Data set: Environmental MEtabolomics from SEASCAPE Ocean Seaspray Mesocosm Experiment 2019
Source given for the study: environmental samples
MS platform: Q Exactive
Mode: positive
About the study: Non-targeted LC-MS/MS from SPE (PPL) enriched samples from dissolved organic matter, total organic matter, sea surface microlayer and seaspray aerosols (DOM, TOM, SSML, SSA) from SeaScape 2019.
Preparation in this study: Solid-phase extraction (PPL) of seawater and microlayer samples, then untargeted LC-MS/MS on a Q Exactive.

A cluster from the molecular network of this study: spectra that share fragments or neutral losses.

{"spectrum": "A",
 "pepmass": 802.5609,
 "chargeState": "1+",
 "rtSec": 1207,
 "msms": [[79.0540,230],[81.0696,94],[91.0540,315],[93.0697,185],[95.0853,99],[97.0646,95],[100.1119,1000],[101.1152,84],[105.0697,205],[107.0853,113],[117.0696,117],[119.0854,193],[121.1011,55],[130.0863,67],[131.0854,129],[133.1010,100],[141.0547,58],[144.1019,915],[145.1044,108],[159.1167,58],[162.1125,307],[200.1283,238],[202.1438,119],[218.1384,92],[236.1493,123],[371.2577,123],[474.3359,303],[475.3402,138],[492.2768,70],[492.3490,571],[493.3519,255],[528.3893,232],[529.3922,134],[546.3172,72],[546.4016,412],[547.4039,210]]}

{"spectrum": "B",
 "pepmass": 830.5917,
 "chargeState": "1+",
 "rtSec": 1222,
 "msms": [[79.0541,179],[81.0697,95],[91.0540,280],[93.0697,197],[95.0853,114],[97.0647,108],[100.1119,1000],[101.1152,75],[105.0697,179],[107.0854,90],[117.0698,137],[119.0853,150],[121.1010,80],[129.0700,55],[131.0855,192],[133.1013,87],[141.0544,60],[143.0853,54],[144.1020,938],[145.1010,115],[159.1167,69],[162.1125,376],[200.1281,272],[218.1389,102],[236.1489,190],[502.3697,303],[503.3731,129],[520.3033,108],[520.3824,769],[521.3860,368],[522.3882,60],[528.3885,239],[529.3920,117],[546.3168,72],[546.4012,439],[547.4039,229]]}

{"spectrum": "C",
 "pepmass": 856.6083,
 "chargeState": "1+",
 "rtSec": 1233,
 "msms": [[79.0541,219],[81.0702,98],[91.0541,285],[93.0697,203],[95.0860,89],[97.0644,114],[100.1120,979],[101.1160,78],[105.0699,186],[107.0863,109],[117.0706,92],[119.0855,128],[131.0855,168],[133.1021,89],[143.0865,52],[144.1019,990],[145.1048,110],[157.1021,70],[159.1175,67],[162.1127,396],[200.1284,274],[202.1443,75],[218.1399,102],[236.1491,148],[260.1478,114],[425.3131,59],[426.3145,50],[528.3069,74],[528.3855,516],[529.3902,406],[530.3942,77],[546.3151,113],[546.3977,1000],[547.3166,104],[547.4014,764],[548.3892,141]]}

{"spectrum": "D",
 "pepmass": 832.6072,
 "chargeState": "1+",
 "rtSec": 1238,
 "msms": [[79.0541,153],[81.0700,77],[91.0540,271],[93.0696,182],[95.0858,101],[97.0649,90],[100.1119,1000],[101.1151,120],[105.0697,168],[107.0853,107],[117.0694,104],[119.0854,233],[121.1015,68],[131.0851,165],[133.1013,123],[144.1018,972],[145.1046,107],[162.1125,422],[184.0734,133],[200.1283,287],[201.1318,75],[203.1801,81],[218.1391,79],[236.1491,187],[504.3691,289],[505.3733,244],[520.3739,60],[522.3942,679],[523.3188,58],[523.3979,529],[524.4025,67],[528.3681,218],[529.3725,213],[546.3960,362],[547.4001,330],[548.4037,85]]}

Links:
B vs A: delta m/z 28.0309, +C2H4
C vs A: delta m/z 54.0474, +C4H6
D vs A: delta m/z 30.0464, +C2H6

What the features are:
A: Level 3: DGTS 40:11 | C50H75NO7 | [M+H]+.
B: Assigned ions: 144.1020 C7H14NO2+, 100.1119 C6H14N+. Level 3: DGTS 42:11 | C52H79NO7 | [M+H]+.
C: DGTS or DGTA betaine lipid; DGTS 44:12; C54H81NO7; [M+H]+.
D: DGTS 42:10, C52H81NO7, [M+H]+; DGTS or DGTA betaine lipid by its class-specific fragments.
